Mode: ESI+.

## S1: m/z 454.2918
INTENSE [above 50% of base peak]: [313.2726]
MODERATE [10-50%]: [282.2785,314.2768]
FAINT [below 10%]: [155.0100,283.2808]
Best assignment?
Level 3: LPE 16:0 | C21H44NO7P | [M+H]+. RT = 6.8 min.
Peak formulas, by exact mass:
m/z 155.0100 C3H8O5P+
m/z 282.2785 C18H36NO+ loss of C3H9O6P
m/z 313.2726 C19H37O3+ loss of C2H8NO4P

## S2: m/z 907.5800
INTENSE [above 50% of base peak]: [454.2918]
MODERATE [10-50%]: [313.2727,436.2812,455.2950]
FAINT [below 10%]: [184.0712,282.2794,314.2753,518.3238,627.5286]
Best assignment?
Ion formula C42H89N2O14P2+; adduct and structure open. Likely class: Glycerophospholipids. RT = 6.8 min.
Peak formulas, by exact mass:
m/z 282.2794 C18H36NO+
m/z 313.2727 C19H37O3+
m/z 436.2812 C21H43NO6P+
m/z 454.2918 C21H45NO7P+
m/z 627.5286 C36H71N2O6+

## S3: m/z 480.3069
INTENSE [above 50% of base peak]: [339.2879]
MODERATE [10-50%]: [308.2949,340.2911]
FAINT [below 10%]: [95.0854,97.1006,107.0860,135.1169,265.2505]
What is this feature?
LPE 18:1, C23H46NO7P, [M+H]+; lysophosphatidylethanolamine by its class-specific fragments. RT = 6.8 min.
Peak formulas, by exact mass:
m/z 95.0854 C7H11+
m/z 97.1006 C7H13+
m/z 107.0860 C8H11+
m/z 135.1169 C10H15+
m/z 308.2949 C20H38NO+ loss of C3H9O6P
m/z 339.2879 C21H39O3+ loss of C2H8NO4P

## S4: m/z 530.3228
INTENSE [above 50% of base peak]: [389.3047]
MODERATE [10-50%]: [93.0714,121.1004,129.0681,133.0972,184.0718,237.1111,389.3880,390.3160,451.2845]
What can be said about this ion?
Ion formula C27H49NO7P+; adduct and structure open. Likely class: Glycerophospholipids. RT = 6.9 min.
Peak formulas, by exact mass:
m/z 121.1004 C9H13+
m/z 237.1111 C13H17O4+
m/z 389.3047 C25H41O3+ loss of C2H8NO4P
m/z 451.2845 C25H42NO4P+•

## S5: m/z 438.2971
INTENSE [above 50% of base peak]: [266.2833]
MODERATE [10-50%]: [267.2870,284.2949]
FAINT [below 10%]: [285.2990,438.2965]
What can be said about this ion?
LPE O-16:1, C21H44NO6P, [M+H]+ (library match). Double-bond position and branching are not determined. RT = 6.9 min.
Peak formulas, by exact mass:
m/z 266.2833 C18H36N+ loss of C3H9O6P
m/z 284.2949 C18H38NO+ loss of C3H7O5P
m/z 438.2965 C21H45NO6P+ precursor

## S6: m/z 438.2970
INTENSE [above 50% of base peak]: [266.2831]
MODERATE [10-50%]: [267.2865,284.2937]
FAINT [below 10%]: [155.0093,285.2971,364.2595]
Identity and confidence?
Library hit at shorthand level: LPE O-16:1 | C21H44NO6P | [M+H]+. (ether lysophosphatidylethanolamine). RT = 7.0 min.
Peak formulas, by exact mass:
m/z 155.0093 C3H8O5P+
m/z 266.2831 C18H36N+ loss of C3H9O6P
m/z 284.2937 C18H38NO+ loss of C3H7O5P
m/z 364.2595 C18H39NO4P+ loss of C3H6O2

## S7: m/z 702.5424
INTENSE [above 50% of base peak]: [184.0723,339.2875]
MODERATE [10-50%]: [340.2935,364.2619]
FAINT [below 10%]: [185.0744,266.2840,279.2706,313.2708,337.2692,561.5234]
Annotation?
Ion formula C39H77NO7P+; adduct and structure open. Likely class: Glycerophospholipids. RT = 7.1 min.
Peak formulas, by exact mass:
m/z 266.2840 C18H36N+
m/z 339.2875 C21H39O3+
m/z 364.2619 C25H34NO+
m/z 561.5234 C37H69O3+ loss of C2H8NO4P

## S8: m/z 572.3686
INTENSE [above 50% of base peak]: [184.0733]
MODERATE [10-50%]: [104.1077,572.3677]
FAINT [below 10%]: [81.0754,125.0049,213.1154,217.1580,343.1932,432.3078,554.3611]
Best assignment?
Lipid: LPC 22:4 (C30H54NO7P, [M+H]+). RT = 7.1 min.
Peak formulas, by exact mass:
m/z 104.1077 C5H14NO+
m/z 217.1580 C15H21O+
m/z 572.3677 C30H55NO7P+ precursor

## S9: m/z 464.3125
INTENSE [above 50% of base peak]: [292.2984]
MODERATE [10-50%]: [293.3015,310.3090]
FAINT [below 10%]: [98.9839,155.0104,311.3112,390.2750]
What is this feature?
LPE O-18:2, C23H46NO6P, [M+H]+ (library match). Compound class: ether lysophosphatidylethanolamine. RT = 7.1 min.
Peak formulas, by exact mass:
m/z 155.0104 C3H8O5P+
m/z 292.2984 C20H38N+ loss of C3H9O6P
m/z 310.3090 C20H40NO+ loss of C3H7O5P
m/z 390.2750 C20H41NO4P+ loss of C3H6O2

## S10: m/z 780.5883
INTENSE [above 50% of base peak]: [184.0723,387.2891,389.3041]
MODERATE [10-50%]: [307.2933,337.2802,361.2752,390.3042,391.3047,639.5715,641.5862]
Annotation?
Ion formula C45H83NO7P+; adduct and structure open. Likely class: Glycerophospholipids. RT = 7.2 min.
Peak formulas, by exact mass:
m/z 361.2752 C26H35N+•
m/z 387.2891 C25H39O3+
m/z 389.3041 C25H41O3+
m/z 639.5715 C43H75O3+ loss of C2H8NO4P
m/z 641.5862 C43H77O3+ loss of C2H6NO4P

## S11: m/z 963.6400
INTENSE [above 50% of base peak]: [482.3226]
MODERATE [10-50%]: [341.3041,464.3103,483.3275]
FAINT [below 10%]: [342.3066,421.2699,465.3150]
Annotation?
Ion formula C46H97N2O14P2+; adduct and structure open. Likely class: Glycerophospholipids. RT = 7.4 min.
Peak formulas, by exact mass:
m/z 341.3041 C21H41O3+
m/z 482.3226 C23H49NO7P+

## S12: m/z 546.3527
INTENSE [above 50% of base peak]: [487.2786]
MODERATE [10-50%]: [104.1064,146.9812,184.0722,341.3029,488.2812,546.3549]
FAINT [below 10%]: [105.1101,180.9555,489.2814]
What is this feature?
Tentative: LPC 18:0 (C26H54NO7P, [M+Na]+). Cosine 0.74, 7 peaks. RT = 7.5 min.
Peak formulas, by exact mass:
m/z 104.1064 C5H14NO+
m/z 146.9812 C2H5NaO4P+
m/z 487.2786 C23H45NaO7P+ loss of C3H9N
m/z 546.3549 C26H54NNaO7P+ precursor

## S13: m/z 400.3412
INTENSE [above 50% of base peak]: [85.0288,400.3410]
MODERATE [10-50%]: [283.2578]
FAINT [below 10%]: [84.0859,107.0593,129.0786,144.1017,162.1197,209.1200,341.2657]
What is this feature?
Ion formula C23H46NO4+; adduct and structure open. RT = 7.6 min.
Peak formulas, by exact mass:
m/z 85.0288 C4H5O2+
m/z 144.1017 C7H14NO2+
m/z 400.3410 C23H46NO4+ precursor

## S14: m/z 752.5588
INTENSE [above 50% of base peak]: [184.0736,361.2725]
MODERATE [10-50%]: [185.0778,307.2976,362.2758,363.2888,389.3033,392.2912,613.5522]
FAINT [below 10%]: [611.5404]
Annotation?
Ion formula C43H79NO7P+; adduct and structure open. Likely class: Glycerophospholipids. RT = 7.6 min.
Peak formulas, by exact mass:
m/z 361.2725 C23H37O3+
m/z 363.2888 C23H39O3+
m/z 389.3033 C25H41O3+
m/z 392.2912 C20H43NO4P+
m/z 613.5522 C41H73O3+ loss of C2H6NO4P

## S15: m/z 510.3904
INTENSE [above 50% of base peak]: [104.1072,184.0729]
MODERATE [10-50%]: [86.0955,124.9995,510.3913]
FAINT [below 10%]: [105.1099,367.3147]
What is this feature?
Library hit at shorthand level: LPC O-18:0 | C26H56NO6P | [M+H]+. Belongs to ether lysophosphatidylcholine. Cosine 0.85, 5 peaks. RT = 7.6 min.
Peak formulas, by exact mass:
m/z 86.0955 C5H12N+
m/z 104.1072 C5H14NO+
m/z 124.9995 C2H6O4P+
m/z 510.3913 C26H57NO6P+ precursor

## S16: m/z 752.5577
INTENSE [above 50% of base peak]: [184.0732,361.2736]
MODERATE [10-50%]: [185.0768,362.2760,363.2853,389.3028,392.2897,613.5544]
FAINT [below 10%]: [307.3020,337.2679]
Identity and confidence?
Ion formula C43H79NO7P+; adduct and structure open. Likely class: Glycerophospholipids. RT = 7.6 min.
Peak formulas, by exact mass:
m/z 361.2736 C23H37O3+
m/z 389.3028 C25H41O3+
m/z 613.5544 C41H73O3+ loss of C2H6NO4P

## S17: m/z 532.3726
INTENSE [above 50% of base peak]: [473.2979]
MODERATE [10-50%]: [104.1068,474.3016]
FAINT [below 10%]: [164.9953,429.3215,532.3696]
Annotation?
Ion C26H56NNaO6P+, likely [M+Na]+ of C26H56NO6P; structure open. Likely class: Glycerophospholipids. RT = 7.6 min.
Structure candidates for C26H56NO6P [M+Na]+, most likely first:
CCCCCCCCCCCCCCCCCOCC(COP(=O)([O-])OCC[N+](C)(C)C)OC 7%
1-O-Hexadecyl-2-O-ethyl-glycero-3-phosphocholine, CCCCCCCCCCCCCCCCOCC(COP(=O)([O-])OCC[N+](C)(C)C)OCC 4%
something else 89%
Peak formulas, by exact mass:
m/z 104.1068 C5H14NO+
m/z 473.2979 C23H47NaO6P+ loss of C3H9N
m/z 532.3696 C26H56NNaO6P+ precursor

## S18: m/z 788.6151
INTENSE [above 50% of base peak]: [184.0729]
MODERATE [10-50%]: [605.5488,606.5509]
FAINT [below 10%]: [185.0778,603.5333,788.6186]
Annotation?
Level 3: PC 36:1 | C44H86NO8P | [M+H]+. RT = 7.7 min.
Peak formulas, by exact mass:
m/z 603.5333 C39H71O4+ loss of C5H16NO4P
m/z 605.5488 C39H73O4+ loss of C5H14NO4P
m/z 788.6186 C44H87NO8P+ precursor

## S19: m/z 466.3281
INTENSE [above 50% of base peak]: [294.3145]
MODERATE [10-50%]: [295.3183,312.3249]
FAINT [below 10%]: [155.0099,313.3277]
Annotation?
Ion formula C23H49NO6P+; adduct and structure open. Likely class: Glycerophospholipids. RT = 7.7 min.
Peak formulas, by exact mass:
m/z 155.0099 C3H8O5P+
m/z 294.3145 C20H40N+ loss of C3H9O6P
m/z 312.3249 C20H42NO+ loss of C3H7O5P

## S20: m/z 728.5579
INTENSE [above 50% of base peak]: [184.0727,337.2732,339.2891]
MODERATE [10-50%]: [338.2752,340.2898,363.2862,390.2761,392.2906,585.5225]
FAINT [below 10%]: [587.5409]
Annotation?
Ion formula C41H79NO7P+; adduct and structure open. RT = 7.8 min.
Peak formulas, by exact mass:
m/z 337.2732 C21H37O3+
m/z 339.2891 C21H39O3+
m/z 390.2761 C20H41NO4P+
m/z 392.2906 C20H43NO4P+
m/z 585.5225 C39H69O3+ loss of C2H10NO4P

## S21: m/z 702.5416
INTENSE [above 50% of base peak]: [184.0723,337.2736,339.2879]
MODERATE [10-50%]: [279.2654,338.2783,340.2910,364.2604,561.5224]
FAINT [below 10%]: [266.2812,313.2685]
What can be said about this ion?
Ion formula C39H77NO7P+; adduct and structure open. Likely class: Glycerophospholipids. RT = 8.1 min.
Peak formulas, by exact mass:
m/z 337.2736 C21H37O3+
m/z 339.2879 C21H39O3+
m/z 364.2604 C18H39NO4P+
m/z 561.5224 C37H69O3+ loss of C2H8NO4P

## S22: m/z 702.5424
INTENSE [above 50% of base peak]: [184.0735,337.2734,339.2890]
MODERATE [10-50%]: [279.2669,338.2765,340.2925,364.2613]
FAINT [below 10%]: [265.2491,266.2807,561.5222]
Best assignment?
Ion formula C39H77NO7P+; adduct and structure open. RT = 8.1 min.
Peak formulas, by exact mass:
m/z 279.2669 C19H35O+
m/z 337.2734 C21H37O3+
m/z 339.2890 C21H39O3+
m/z 364.2613 C18H39NO4P+
m/z 561.5222 C37H69O3+ loss of C2H8NO4P

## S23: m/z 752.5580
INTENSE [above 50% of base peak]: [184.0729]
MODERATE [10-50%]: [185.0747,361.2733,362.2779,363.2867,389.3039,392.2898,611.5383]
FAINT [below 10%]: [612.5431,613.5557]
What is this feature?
Ion formula C43H79NO7P+; adduct and structure open. Likely class: Glycerophospholipids. RT = 8.1 min.
Peak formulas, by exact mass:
m/z 361.2733 C23H37O3+
m/z 389.3039 C25H41O3+
m/z 611.5383 C41H71O3+ loss of C2H8NO4P
m/z 613.5557 C41H73O3+ loss of C2H6NO4P

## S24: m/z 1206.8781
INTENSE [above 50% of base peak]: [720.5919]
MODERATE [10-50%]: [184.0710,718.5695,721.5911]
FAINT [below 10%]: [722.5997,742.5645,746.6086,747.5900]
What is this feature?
Unassigned. RT = 8.1 min

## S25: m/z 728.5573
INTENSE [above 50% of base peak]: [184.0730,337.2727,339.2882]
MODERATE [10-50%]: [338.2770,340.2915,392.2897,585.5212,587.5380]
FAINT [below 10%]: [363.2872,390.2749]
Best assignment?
Ion formula C41H79NO7P+; adduct and structure open. RT = 8.4 min.
Peak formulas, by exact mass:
m/z 337.2727 C21H37O3+
m/z 339.2882 C21H39O3+
m/z 390.2749 C20H41NO4P+
m/z 585.5212 C39H69O3+ loss of C2H10NO4P
m/z 587.5380 C39H71O3+ loss of C2H8NO4P

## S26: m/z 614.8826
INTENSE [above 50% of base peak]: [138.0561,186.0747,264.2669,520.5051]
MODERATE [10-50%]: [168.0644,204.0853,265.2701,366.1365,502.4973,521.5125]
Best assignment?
No annotation. RT = 8.4 min

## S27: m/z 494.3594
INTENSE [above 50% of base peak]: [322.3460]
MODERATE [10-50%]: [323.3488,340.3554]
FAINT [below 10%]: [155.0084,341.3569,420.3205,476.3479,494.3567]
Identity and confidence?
C25H52NO6P, seen as [M+H]+: LPE O-20:1. (ether lysophosphatidylethanolamine). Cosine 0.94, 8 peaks. RT = 8.5 min.
Peak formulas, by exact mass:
m/z 322.3460 C22H44N+ loss of C3H9O6P
m/z 476.3479 C25H51NO5P+ loss of H2O
m/z 494.3567 C25H53NO6P+ precursor

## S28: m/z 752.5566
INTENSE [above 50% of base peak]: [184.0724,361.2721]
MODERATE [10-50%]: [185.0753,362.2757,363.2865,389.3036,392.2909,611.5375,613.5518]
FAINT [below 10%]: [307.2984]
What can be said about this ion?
Ion formula C43H79NO7P+; adduct and structure open. RT = 8.5 min.
Peak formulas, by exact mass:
m/z 307.2984 C21H39O+
m/z 361.2721 C23H37O3+
m/z 389.3036 C25H41O3+
m/z 392.2909 C20H43NO4P+
m/z 611.5375 C41H71O3+ loss of C2H8NO4P

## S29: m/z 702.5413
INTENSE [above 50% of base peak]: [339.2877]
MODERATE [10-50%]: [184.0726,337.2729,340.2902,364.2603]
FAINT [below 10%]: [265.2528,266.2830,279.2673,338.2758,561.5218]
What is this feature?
Ion formula C39H77NO7P+; adduct and structure open. Likely class: Glycerophospholipids. RT = 8.5 min.
Peak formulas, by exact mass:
m/z 265.2528 C18H33O+
m/z 266.2830 C18H36N+
m/z 279.2673 C19H35O+
m/z 337.2729 C21H37O3+
m/z 339.2877 C21H39O3+
m/z 364.2603 C18H39NO4P+
m/z 561.5218 C37H69O3+ loss of C2H8NO4P

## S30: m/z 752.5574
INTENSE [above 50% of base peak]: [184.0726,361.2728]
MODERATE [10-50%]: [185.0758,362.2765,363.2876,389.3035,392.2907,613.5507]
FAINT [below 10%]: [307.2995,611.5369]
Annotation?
Ion formula C43H79NO7P+; adduct and structure open. Likely class: Glycerophospholipids. RT = 8.6 min.
Peak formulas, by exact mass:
m/z 307.2995 C21H39O+
m/z 361.2728 C23H37O3+
m/z 363.2876 C23H39O3+
m/z 389.3035 C25H41O3+
m/z 392.2907 C20H43NO4P+
m/z 611.5369 C41H71O3+ loss of C2H8NO4P

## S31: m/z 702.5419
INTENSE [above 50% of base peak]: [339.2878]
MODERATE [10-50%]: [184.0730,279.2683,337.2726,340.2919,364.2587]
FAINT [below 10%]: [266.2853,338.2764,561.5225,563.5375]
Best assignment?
Ion formula C39H77NO7P+; adduct and structure open. RT = 8.6 min.
Peak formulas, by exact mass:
m/z 279.2683 C19H35O+
m/z 337.2726 C21H37O3+
m/z 339.2878 C21H39O3+
m/z 364.2587 C22H36O4+•
m/z 561.5225 C37H69O3+ loss of C2H8NO4P
m/z 563.5375 C37H71O3+ loss of C2H6NO4P

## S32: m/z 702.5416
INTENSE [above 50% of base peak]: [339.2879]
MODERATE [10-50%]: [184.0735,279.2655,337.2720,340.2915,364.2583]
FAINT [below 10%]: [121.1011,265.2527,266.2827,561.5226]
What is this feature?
Ion formula C39H77NO7P+; adduct and structure open. Likely class: Glycerophospholipids. RT = 8.6 min.
Peak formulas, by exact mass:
m/z 121.1011 C9H13+
m/z 265.2527 C18H33O+
m/z 266.2827 C18H36N+
m/z 337.2720 C21H37O3+
m/z 339.2879 C21H39O3+
m/z 561.5226 C37H69O3+ loss of C2H8NO4P

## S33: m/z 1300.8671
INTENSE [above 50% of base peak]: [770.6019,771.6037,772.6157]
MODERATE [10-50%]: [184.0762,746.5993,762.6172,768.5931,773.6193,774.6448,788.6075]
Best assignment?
Not annotated. RT = 8.6 min

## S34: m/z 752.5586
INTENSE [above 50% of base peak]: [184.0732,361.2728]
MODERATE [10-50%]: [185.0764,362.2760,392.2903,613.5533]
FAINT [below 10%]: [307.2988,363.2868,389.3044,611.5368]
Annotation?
Ion formula C43H79NO7P+; adduct and structure open. Likely class: Glycerophospholipids. RT = 8.7 min.
Peak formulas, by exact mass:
m/z 307.2988 C21H39O+
m/z 361.2728 C23H37O3+
m/z 389.3044 C25H41O3+
m/z 392.2903 C20H43NO4P+
m/z 611.5368 C41H71O3+ loss of C2H8NO4P
m/z 613.5533 C41H73O3+ loss of C2H6NO4P

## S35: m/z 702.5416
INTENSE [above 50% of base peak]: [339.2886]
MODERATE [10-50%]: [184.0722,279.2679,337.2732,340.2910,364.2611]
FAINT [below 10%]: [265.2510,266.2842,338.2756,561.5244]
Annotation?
Ion formula C39H77NO7P+; adduct and structure open. Likely class: Glycerophospholipids. RT = 9.1 min.
Peak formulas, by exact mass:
m/z 265.2510 C18H33O+
m/z 266.2842 C18H36N+
m/z 279.2679 C19H35O+
m/z 337.2732 C21H37O3+
m/z 339.2886 C21H39O3+
m/z 364.2611 C18H39NO4P+
m/z 561.5244 C37H69O3+ loss of C2H8NO4P

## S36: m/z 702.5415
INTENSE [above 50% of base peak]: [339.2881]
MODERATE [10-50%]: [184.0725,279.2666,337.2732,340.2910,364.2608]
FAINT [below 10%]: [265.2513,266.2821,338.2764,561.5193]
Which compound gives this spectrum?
Ion formula C39H77NO7P+; adduct and structure open. Likely class: Glycerophospholipids. RT = 9.1 min.
Peak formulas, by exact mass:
m/z 265.2513 C18H33O+
m/z 279.2666 C19H35O+
m/z 337.2732 C21H37O3+
m/z 339.2881 C21H39O3+
m/z 364.2608 C18H39NO4P+

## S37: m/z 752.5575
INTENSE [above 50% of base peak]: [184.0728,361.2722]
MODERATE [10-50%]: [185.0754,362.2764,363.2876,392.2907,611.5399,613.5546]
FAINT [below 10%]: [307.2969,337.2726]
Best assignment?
Ion formula C43H79NO7P+; adduct and structure open. Likely class: Glycerophospholipids. RT = 9.2 min.
Peak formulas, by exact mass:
m/z 337.2726 C21H37O3+
m/z 361.2722 C23H37O3+
m/z 363.2876 C23H39O3+
m/z 392.2907 C20H43NO4P+
m/z 611.5399 C41H71O3+ loss of C2H8NO4P
m/z 613.5546 C41H73O3+ loss of C2H6NO4P

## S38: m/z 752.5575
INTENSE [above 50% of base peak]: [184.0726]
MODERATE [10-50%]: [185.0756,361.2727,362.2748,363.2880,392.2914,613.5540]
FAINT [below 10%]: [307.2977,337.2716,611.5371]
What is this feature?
Ion formula C43H79NO7P+; adduct and structure open. RT = 9.2 min.
Peak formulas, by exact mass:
m/z 361.2727 C23H37O3+
m/z 363.2880 C23H39O3+
m/z 392.2914 C20H43NO4P+
m/z 611.5371 C41H71O3+ loss of C2H8NO4P
m/z 613.5540 C41H73O3+ loss of C2H6NO4P

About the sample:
Organism: Homo sapiens
MS platform: maXis
Preparation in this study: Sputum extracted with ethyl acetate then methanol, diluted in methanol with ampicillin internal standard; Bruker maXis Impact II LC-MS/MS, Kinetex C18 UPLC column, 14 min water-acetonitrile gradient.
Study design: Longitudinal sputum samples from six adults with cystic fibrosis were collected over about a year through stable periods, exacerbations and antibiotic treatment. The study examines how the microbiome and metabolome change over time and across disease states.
Extract: ethyl acetate and methanol
Method: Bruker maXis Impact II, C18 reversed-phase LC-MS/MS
Clinical group: cystic fibrosis
Material: sputum
Study: Longitudinal CF Sputum Samples
